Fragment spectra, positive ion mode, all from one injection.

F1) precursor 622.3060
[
[83.0497]=544 C5H7O+
[83.0860]=199
[85.0653]=129
[101.0600]=271
[103.0757]=125
[111.0443]=1763 C6H7O2+
[111.0807]=104
[112.0476]=134
[113.0600]=165
[127.0754]=421 C7H11O2+
[129.0547]=323
[155.0701]=9999
[156.0734]=988
[173.0807]=4289 C8H13O4+
[174.0840]=376
[199.0964]=384
[217.1068]=5234 C10H17O5+
[218.1101]=576
[261.1329]=235
[345.1537]=242
[389.1801]=535 C18H29O9+
[390.1819]=148
[433.2068]=142
[561.2537]=293
[562.2568]=101
[605.2798]=5097 C28H45O14+ (NH3 lost)
[606.2833]=1913
[607.2853]=343
]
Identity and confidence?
C28H48NO14+; most likely C28H44O14 as [M+NH4]+. No structure assigned. (p = 0.98). Retention time: 5.0 min.

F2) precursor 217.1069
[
[81.0704]=169
[83.0497]=1556 C5H7O+
[83.0861]=361
[85.0653]=411 C5H9O+
[87.0445]=270
[89.0237]=352
[89.0602]=829 C4H9O2+
[101.0601]=1351 C5H9O2+
[111.0443]=4997 C6H7O2+
[111.0807]=168
[112.0477]=402
[113.0600]=188
[127.0754]=559 C7H11O2+ (C3H6O3 lost)
[129.0547]=2049 C6H9O3+ (C4H8O2 lost)
[137.0597]=169
[147.0651]=141
[155.0702]=9999
[156.0737]=1049
[172.1329]=209
[173.0808]=7367 C8H13O4+ (C2H4O lost)
[174.0841]=815
[175.0495]=136
[199.0964]=841 C10H15O4+ (H2O lost)
[217.1067]=7807 C10H17O5+ (precursor)
]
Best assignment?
Ion formula C10H17O5+; adduct and structure open. May be an in-source fragment. (p = 0.99). Retention time: 4.8 min.

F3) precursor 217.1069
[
[83.0496]=1516 C5H7O+
[83.0869]=341
[85.0662]=297
[87.0454]=392
[89.0248]=295
[89.0601]=748 C4H9O2+
[101.0600]=1040 C5H9O2+
[111.0443]=4780 C6H7O2+
[111.0814]=166
[112.0486]=246
[113.0607]=116
[127.0770]=792 C7H11O2+ (C3H6O3 lost)
[129.0546]=1653 C6H9O3+ (C4H8O2 lost)
[155.0701]=9999
[156.0757]=1003
[172.1351]=244
[173.0807]=6122 C8H13O4+ (C2H4O lost)
[174.0867]=652
[199.0962]=719 C10H15O4+ (H2O lost)
[217.1066]=6498 C10H17O5+ (precursor)
]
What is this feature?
Ion formula C10H17O5+; adduct and structure open. May be an in-source fragment. (p = 0.99). Retention time: 4.9 min.

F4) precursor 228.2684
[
[116.1435]=2231 C7H18N+
[117.1469]=209
[144.1747]=53
[155.0702]=87
[228.2683]=9999 C15H34N+ (precursor)
]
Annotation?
Ion formula C15H34N+; adduct and structure open. (p = 1.00). Retention time: 4.8 min.

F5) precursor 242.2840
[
[102.1281]=207 C6H16N+
[158.1902]=288 C10H24N+ (C6H12 lost)
[186.2215]=1159 C12H28N+ (C4H8 lost)
[187.2251]=182
[242.2840]=9999 C16H36N+ (precursor)
]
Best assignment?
Ion formula C16H36N+; adduct and structure open. Likely class: Organonitrogen compounds. (p = 1.00). Retention time: 4.9 min.

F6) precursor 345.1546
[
[83.0497]=1218 C5H7O+
[83.0861]=263
[87.0443]=151
[89.0237]=158
[89.0601]=265
[100.1123]=154
[101.0601]=1038 C5H9O2+
[111.0443]=3403 C6H7O2+
[112.0476]=218
[113.0597]=271
[127.0753]=538 C7H11O2+
[129.0547]=1218 C6H9O3+
[133.0858]=134
[155.0701]=9545
[156.0736]=969
[173.0807]=9999 C8H13O4+
[174.0842]=998
[199.0960]=243
[217.1068]=2824 C10H17O5+
[218.1108]=319
[219.0768]=135
[240.2326]=201
[241.2354]=622
[345.1540]=1727 C16H25O8+ (precursor)
]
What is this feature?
Ion formula C16H25O8+; adduct and structure open. (p = 0.92). Retention time: 4.6 min.

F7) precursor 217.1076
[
[83.0497]=1728 C5H7O+
[83.0862]=224
[85.0653]=434 C5H9O+
[87.0444]=413 C4H7O2+
[89.0236]=226
[89.0602]=737 C4H9O2+
[101.0601]=1251 C5H9O2+
[111.0443]=5165 C6H7O2+
[111.0807]=100
[112.0475]=344
[113.0599]=296
[127.0755]=531 C7H11O2+ (C3H6O3 lost)
[129.0547]=1948 C6H9O3+ (C4H8O2 lost)
[130.0581]=206
[137.0596]=148
[147.0655]=156
[155.0702]=9999
[156.0735]=1098
[173.0808]=6606 C8H13O4+ (C2H4O lost)
[174.0841]=685
[199.0962]=776 C10H15O4+ (H2O lost)
[217.1066]=6865 C10H17O5+ (precursor)
]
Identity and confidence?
Ion formula C10H17O5+; adduct and structure open. May be an in-source fragment. (p = 0.99). Retention time: 4.7 min.

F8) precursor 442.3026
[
[83.0864]=344
[85.0662]=270
[87.0445]=1346 C4H7O2+
[89.0602]=1604 C4H9O2+
[101.0607]=147
[103.0757]=9999 C5H11O2+
[104.0739]=121
[104.0804]=571
[117.0926]=575 C6H13O2+
[129.0927]=553 C7H13O2+
[131.1075]=223
[133.0789]=133
[133.0876]=788
[147.1015]=2824 C7H15O3+
[149.0723]=420
[151.0985]=555
[155.0725]=541
[173.1193]=185
[177.1138]=178
[177.1278]=156
[185.8302]=123
[193.0988]=255
[200.2402]=517
[237.0894]=133
[314.3138]=112
[365.1187]=137
[442.2981]=1030 C20H44NO9+ (precursor)
]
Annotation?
C20H44NO9+; most likely C20H40O9 as [M+NH4]+. No structure assigned. (p = 0.93). Retention time: 4.9 min.
Structure candidates for C20H40O9 [M+NH4]+, most likely first: C=CCOCCOCCOCCOCCOCCOCCOCCOCCOC 0.44; COCCOCCOCCOCCOCCOCCOCCC(=O)OC(C)(C)C 0.04; C=C(C)OCCOCCOCCOCCOCCOCCOCCOCCOC (in silico) 0.03; something else 0.49

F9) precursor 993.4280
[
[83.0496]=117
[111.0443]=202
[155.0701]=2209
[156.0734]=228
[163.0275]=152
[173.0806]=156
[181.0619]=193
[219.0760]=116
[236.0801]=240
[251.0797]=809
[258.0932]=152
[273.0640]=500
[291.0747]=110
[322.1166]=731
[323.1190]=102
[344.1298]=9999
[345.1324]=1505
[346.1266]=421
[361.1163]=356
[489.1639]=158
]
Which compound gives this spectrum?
No confident match or formula. Retention time: 4.9 min.

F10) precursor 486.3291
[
[83.0866]=123
[85.0653]=512 C5H9O+
[87.0445]=1576 C4H7O2+
[89.0602]=2568 C4H9O2+
[100.0767]=144
[103.0757]=9999 C5H11O2+
[104.0790]=549
[111.0454]=295
[117.0914]=458 C6H13O2+
[123.0932]=333
[129.0559]=123
[129.0928]=594
[131.1078]=149
[133.0859]=1193
[140.0323]=336
[147.1035]=2700
[148.1057]=139
[149.0729]=832
[155.0723]=731
[171.0862]=119
[173.0833]=357
[173.1198]=314
[177.1146]=363
[193.0999]=611
[219.0759]=583
[227.0223]=442
[229.0028]=126
[241.0397]=133
[255.0570]=128
[278.1129]=325
[280.1226]=263
[341.1649]=121
[367.1448]=244
[396.2101]=262
[447.3527]=253
[486.3279]=915 C22H48NO10+ (precursor)
]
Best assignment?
Ion formula C22H48NO10+; adduct and structure open. Likely class: Organooxygen compounds. (p = 1.00). Retention time: 4.7 min.

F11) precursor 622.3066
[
[83.0496]=491 C5H7O+
[83.0861]=193
[89.0238]=144
[101.0601]=228
[111.0442]=1636 C6H7O2+
[111.0807]=105
[112.0475]=106
[113.0599]=139
[127.0753]=396
[129.0547]=242
[137.0594]=104
[155.0701]=9999
[156.0734]=909
[173.0807]=4492 C8H13O4+
[174.0840]=454
[199.0962]=379
[217.1068]=5727 C10H17O5+
[218.1101]=701
[261.1331]=219
[345.1538]=250
[389.1799]=635 C18H29O9+
[390.1828]=140
[433.2055]=193
[561.2521]=361
[562.2587]=113
[605.2797]=6332 C28H45O14+ (NH3 lost)
[606.2833]=2495
[607.2849]=449
]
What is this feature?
C28H48NO14+; most likely C28H44O14 as [M+NH4]+. No structure assigned. Likely class: Carboxylic acids and derivatives. (p = 0.98). Retention time: 4.9 min.

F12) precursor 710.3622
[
[83.0496]=525 C5H7O+
[83.0860]=167
[89.0238]=104
[89.0601]=158
[101.0599]=191
[111.0442]=1379 C6H7O2+
[112.0476]=101
[113.0598]=140
[127.0753]=402 C7H11O2+
[129.0546]=384
[137.0595]=200
[155.0700]=9999
[156.0733]=1045
[173.0806]=2822 C8H13O4+
[174.0838]=278
[199.0963]=327
[217.1067]=2920 C10H17O5+
[218.1101]=389
[261.1327]=630 C12H21O6+
[345.1534]=169
[388.1570]=182
[389.1801]=435 C18H29O9+
[433.2061]=399
[434.2097]=109
[605.2795]=349
[606.2830]=156
[649.3054]=1022 C30H49O15+ (C2H7NO lost)
[650.3088]=576 C29H48NO15+ (C3H8O lost)
[651.3113]=135
[693.3317]=1788 C32H53O16+ (NH3 lost)
[694.3345]=869
[695.3367]=128
]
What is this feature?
C32H56NO16+; most likely C32H52O16 as [M+NH4]+. No structure assigned. Likely class: Carboxylic acids and derivatives. (p = 0.96). Retention time: 4.9 min.

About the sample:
Source: Homo sapiens
MS platform: Q Exactive
Preparation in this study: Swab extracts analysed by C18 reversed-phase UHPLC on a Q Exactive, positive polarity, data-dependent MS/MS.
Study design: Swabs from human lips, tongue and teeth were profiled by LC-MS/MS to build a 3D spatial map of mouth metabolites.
Material: mouth swab
Method: C18 RP-UHPLC, Q Exactive, positive mode
Project: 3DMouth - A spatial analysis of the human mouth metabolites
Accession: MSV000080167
